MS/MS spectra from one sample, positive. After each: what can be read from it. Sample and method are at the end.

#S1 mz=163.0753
above 30% of base peak: 163.075 [C10H11O2+ (precursor)] / 105.034 [C7H5O+ (C3H6O lost)] | 10-30%: 139.982 | below 10%: 145.101 / 145.065 / 135.080 / 131.049 / 121.101 / 121.065 [C8H9O+ (C2H2O lost)] / 116.966 / 107.086 [C8H11+ (C2O2 lost)] / 95.049 [C6H7O+ (C4H4O lost)] / 93.070
Identity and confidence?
Ion formula C10H11O2+; adduct and structure open. (p = 1.00). Retention time: 508 s.
Chance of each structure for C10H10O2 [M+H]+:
- 0.48 Allyl benzoate, C=CCOC(=O)c1ccccc1
- 0.17 Benzoylacetone, CC(=O)CC(=O)c1ccccc1
- 0.35 something else

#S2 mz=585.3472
above 30% of base peak: 215.128 [C11H19O4+] | 10-30%: 259.154 [C13H23O5+] / 89.060 [C4H9O2+] | below 10%: 347.207 / 303.180 [C15H27O6+] / 197.117 / 133.086 [C6H13O3+] / 125.096 [C8H13O+] / 99.044 / 97.101 [C7H13+]
What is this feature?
Likely formula C27H52O13 ([M+H]+, ion C27H53O13+). (p = 0.94). Retention time: 502 s.
Chance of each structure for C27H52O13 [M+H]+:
- 0.09 O=C(O)CCCCCCCC(=O)OCCOCCOCCOCCOCCOCCOCCOCCOCCO (in silico)
- 0.08 O=C(CCCCCCCC(=O)OCCOCCOCCOCCOCCO)OCCOCCOCCOCCO (in silico)
- 0.83 something else

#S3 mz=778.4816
above 30% of base peak: 215.128 [C11H19O4+] | 10-30%: 303.179 [C15H27O6+] / 259.154 [C13H23O5+] / 133.086 [C6H13O3+] / 89.060 [C4H9O2+] | below 10%: 347.207 [C17H31O7+] / 241.143 / 197.117 / 177.112 / 125.096 [C8H13O+] / 97.101 [C7H13+] / 87.044 [C4H7O2+]
Best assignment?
Likely formula C35H68O17 ([M+NH4]+, ion C35H72NO17+). (p = 0.99). Retention time: 505 s.
Chance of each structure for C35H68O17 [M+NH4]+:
- 0.22 O=C(O)CCCCCCCC(=O)OCCOCCOCCOCCOCCOCCOCCOCCOCCOCCOCCOCCOCCO (in silico)
- 0.78 something else

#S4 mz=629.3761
above 30% of base peak: 215.128 [C11H19O4+] | 10-30%: 303.180 [C15H27O6+] / 259.154 [C13H23O5+] / 133.086 [C6H13O3+] / 89.060 [C4H9O2+] | below 10%: 241.142 / 125.096 [C8H13O+] / 99.044 [C5H7O2+] / 97.101 [C7H13+] / 87.044 / 86.097
What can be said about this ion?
Ion formula C29H57O14+; adduct and structure open. (p = 0.95). Retention time: 504 s.

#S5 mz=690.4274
above 30% of base peak: 215.128 [C11H19O4+] | 10-30%: 303.180 [C15H27O6+] / 259.154 [C13H23O5+] / 133.086 [C6H13O3+] / 89.060 [C4H9O2+] | below 10%: 347.207 [C17H31O7+] / 177.112 / 125.096 [C8H13O+] / 97.101 [C7H13+]
Which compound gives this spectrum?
Likely formula C31H60O15 ([M+NH4]+, ion C31H64NO15+). (p = 0.98). Retention time: 503 s.
Chance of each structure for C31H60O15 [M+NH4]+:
- 0.20 O=C(O)CCCCCCCC(=O)OCCOCCOCCOCCOCCOCCOCCOCCOCCOCCOCCO (in silico)
- 0.80 something else

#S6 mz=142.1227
above 30% of base peak: 142.123 [C8H16NO+ (precursor)] / 125.096 [C8H13O+ (NH3 lost)] / 97.101 [C7H13+ (CH3NO lost)] / 83.086 [C6H11+ (C2H5NO lost)] | 10-30%: 107.086 [C8H11+ (H2O + NH3 lost)] / 100.112 [C6H14N+ (C2H2O lost)] / 86.060 [C4H8NO+ (C4H8 lost)] | below 10%: 118.967 / 100.076 [C5H10NO+ (C3H6 lost)] / 81.070 [C6H9+ (C2H7NO lost)] / 79.054 [C6H7+ (C2H9NO lost)]
Identity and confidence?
Ion formula C8H16NO+; adduct and structure open. (p = 1.00). Retention time: 511 s.

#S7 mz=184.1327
above 30% of base peak: 127.112 [C8H15O+ (C2H3NO lost)] | 10-30%: 184.133 [C10H18NO2+ (precursor)] / 135.080 [C9H11O+ (CH7NO lost)] / 111.044 [C6H7O2+ (C4H11N lost)] / 109.101 [C8H13+ (C2H5NO2 lost)] / 107.085 [C8H11+ (C2H7NO2 lost)] / 99.044 [C5H7O2+ (C5H11N lost)] | below 10%: 167.106 [C10H15O2+ (NH3 lost)] / 161.099 / 156.139 [C9H18NO+ (CO lost)] / 153.091 [C9H13O2+ (CH5N lost)] / 149.096 / 131.086 / 121.101 [C9H13+ (CH5NO2 lost)] / 117.070 [C9H9+ (CH9NO2 lost)] / 107.049 / 97.028 / 95.016 / 93.070 [C7H9+ (C3H9NO2 lost)] / 93.036 / 81.070 [C6H9+ (C4H9NO2 lost)] / 79.054 [C6H7+ (C4H11NO2 lost)]
Best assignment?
Ion formula C10H18NO2+; adduct and structure open. (p = 0.94). Retention time: 507 s.

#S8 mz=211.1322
above 30% of base peak: 151.112 [C10H15O+ (C2H4O2 lost)] / 149.060 [C9H9O2+ (C3H10O lost)] / 105.034 [C7H5O+ (C5H14O2 lost)] / 99.044 [C5H7O2+ (C7H12O lost)] / 95.049 [C6H7O+ (C6H12O2 lost)] | 10-30%: 211.133 [C12H19O3+ (precursor)] / 193.122 [C12H17O2+ (H2O lost)] / 169.122 [C10H17O2+ (C2H2O lost)] / 165.127 [C11H17O+ (CH2O2 lost)] / 153.091 [C9H13O2+ (C3H6O lost)] / 147.117 [C11H15+ (CH2O2 + H2O lost)] / 135.080 [C9H11O+ (C3H8O2 lost)] / 133.101 [C10H13+ (C2H6O3 lost)] / 123.080 [C8H11O+ (C4H8O2 lost)] / 109.101 [C8H13+ (C4H6O3 lost)] / 109.065 [C7H9O+ (C5H10O2 lost)] / 107.085 [C8H11+ (C4H8O3 lost)] / 105.070 [C8H9+ (C4H10O3 lost)] / 95.085 [C7H11+ (C5H8O3 lost)] / 93.070 [C7H9+ (C5H10O3 lost)] / 85.065 [C5H9O+ (C7H10O2 lost)] / 81.070 [C6H9+ (C6H10O3 lost)]
Best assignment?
Ion formula C12H19O3+; adduct and structure open. (p = 1.00). Retention time: 502 s.

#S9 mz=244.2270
above 30% of base peak: 184.206 [C12H26N+ (C2H4O2 lost)] | 10-30%: 244.227 [C14H30NO2+ (precursor)] | below 10%: 85.101 [C6H13+ (C8H17NO2 lost)]
Annotation?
Likely formula C14H29NO2 ([M+H]+, ion C14H30NO2+). (p = 0.99). Retention time: 510 s.

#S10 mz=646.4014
above 30% of base peak: 215.128 [C11H19O4+] | 10-30%: 303.180 [C15H27O6+] / 259.154 [C13H23O5+] / 133.086 [C6H13O3+] / 89.060 [C4H9O2+] | below 10%: 611.364 / 347.207 [C17H31O7+] / 125.096 [C8H13O+] / 97.101 [C7H13+]
Best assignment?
Likely formula C29H56O14 ([M+NH4]+, ion C29H60NO14+). (p = 0.99). Retention time: 503 s.
Chance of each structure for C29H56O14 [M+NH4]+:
- 0.16 O=C(O)CCCCCCCC(=O)OCCOCCOCCOCCOCCOCCOCCOCCOCCOCCO (in silico)
- 0.84 something else

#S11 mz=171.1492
above 30% of base peak: 171.149 [C9H19N2O+ (precursor)] / 89.071 [C3H9N2O+ (C6H10 lost)] | 10-30%: 130.123 [C7H16NO+ (C2H3N lost)] / 83.086 [C6H11+ (C3H8N2O lost)] | below 10%: 88.953
What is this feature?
Likely formula C9H18N2O ([M+H]+, ion C9H19N2O+). (p = 0.95). Retention time: 505 s.
Chance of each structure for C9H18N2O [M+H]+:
- 0.10 3-Cyclohexyl-1,1-dimethylurea, CN(C)C(=O)NC1CCCCC1
- 0.90 something else

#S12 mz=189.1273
above 30% of base peak: 189.127 [C13H17O+ (precursor)] / 171.117 [C13H15+ (H2O lost)] / 165.021 / 147.117 [C11H15+ (C2H2O lost)] / 131.086 [C10H11+ (C3H6O lost)] | 10-30%: 161.133 [C12H17+ (CO lost)] / 161.096 [C11H13O+ (C2H4 lost)] / 156.094 [C12H12+•] / 147.080 [C10H11O+ (C3H6 lost)] / 145.101 [C11H13+ (C2H4O lost)] / 143.086 [C11H11+ (C2H6O lost)] / 133.101 [C10H13+ (C3H4O lost)] / 119.086 [C9H11+ (C4H6O lost)] / 105.070 [C8H9+ (C5H8O lost)] | below 10%: 174.104 / 133.065 [C9H9O+ (C4H8 lost)] / 129.070 [C10H9+ (C3H8O lost)] / 121.973 / 111.080 [C7H11O+ (C6H6 lost)] / 91.054 [C7H7+ (C6H10O lost)] / 83.086 [C6H11+ (C7H6O lost)] / 79.054 [C6H7+ (C7H10O lost)]
What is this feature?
Ion formula C13H17O+; adduct and structure open. (p = 1.00). Retention time: 512 s.
Chance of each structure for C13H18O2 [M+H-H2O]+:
- 0.07 CC(=O)C=C=C1C(C)=CC(O)CC1(C)C
- 0.05 C=C1C=CCC(C)(C)C1(O)C=CC(C)=O
- 0.88 something else
